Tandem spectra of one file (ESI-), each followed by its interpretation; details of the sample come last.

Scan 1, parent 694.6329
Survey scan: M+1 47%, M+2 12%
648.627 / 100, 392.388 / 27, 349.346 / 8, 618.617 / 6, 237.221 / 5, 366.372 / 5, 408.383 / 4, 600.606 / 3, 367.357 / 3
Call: The ion is C43H84NO5-. Likely class: Sphingolipids. tR 10.5 min. Collision energy 35.
Peaks:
  237.221 C16H29O-
  349.346 C24H45O-
  366.372 C24H48NO-
  392.388 C26H50NO-
  618.617 C41H80NO2- (C2H4O3 lost)
  648.627 C42H82NO3- (CH2O2 lost)

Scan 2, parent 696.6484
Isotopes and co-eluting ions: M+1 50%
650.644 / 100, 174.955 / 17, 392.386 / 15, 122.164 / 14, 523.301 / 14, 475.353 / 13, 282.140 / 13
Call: The ion is C43H86NO5-. Likely class: Sphingolipids. tR 10.8 min. Collision energy 35.
Peaks:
  392.386 C26H50NO-
  650.644 C42H84NO3- (CH2O2 lost)

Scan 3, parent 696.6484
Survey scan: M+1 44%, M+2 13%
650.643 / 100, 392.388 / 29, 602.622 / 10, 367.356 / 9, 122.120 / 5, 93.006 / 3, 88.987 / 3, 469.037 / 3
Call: The ion is C43H86NO5-. Likely class: Sphingolipids. tR 10.8 min. Collision energy 35.
Peaks:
  367.356 C24H47O2-
  392.388 C26H50NO-
  602.622 C41H80NO- (C2H6O4 lost)
  650.643 C42H84NO3- (CH2O2 lost)

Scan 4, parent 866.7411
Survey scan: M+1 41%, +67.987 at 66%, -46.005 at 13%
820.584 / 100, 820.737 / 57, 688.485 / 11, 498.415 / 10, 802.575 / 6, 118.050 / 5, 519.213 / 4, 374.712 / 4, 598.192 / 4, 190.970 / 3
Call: Unassigned. tR 10.7 min. Collision energy 35.

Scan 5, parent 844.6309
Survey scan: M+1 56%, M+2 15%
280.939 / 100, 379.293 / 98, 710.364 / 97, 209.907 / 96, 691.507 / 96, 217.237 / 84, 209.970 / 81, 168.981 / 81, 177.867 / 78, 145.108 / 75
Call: Unknown. tR 10.6 min. Collision energy 35.

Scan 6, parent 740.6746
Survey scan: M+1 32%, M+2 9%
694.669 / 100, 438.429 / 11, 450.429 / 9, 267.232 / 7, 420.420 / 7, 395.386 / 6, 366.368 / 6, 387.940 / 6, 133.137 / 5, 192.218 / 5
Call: The ion is C45H90NO6-. Likely class: Sphingolipids. tR 10.7 min. Collision energy 35.
Peaks:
  267.232 C17H31O2-
  395.386 C26H51O2-
  420.420 C28H54NO-
  438.429 C28H56NO2-
  450.429 C29H56NO2-
  694.669 C44H88NO4- (CH2O2 lost)

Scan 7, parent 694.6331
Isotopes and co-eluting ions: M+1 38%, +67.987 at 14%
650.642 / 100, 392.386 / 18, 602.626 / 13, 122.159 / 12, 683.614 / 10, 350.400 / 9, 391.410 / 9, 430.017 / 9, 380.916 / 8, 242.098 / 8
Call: The ion is C43H84NO5-. Likely class: Sphingolipids. tR 10.6 min. Collision energy 35.
Peaks:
  392.386 C26H50NO-
  602.626 C41H80NO- (C2H4O4 lost)
  650.642 C42H84NO3- (CO2 lost)

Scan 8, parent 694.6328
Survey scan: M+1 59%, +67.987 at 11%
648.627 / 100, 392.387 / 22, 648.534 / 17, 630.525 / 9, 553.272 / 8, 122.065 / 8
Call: The ion is C43H84NO5-. Likely class: Sphingolipids. tR 10.6 min. Collision energy 35.
Peaks:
  392.387 C26H50NO-
  648.627 C42H82NO3- (CH2O2 lost)

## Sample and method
Sample origin: Homo sapiens
Acquired on: Obitrap ID-X Tribrid
Study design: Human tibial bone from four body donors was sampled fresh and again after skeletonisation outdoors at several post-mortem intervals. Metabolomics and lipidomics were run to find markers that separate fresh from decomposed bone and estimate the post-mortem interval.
Sample: clinical group: deceased body donor; material: tibial bone; decomposition stage: Skeletonised; time: 219 days post-mortem; method: HILIC, negative ESI, metabolomics
Project: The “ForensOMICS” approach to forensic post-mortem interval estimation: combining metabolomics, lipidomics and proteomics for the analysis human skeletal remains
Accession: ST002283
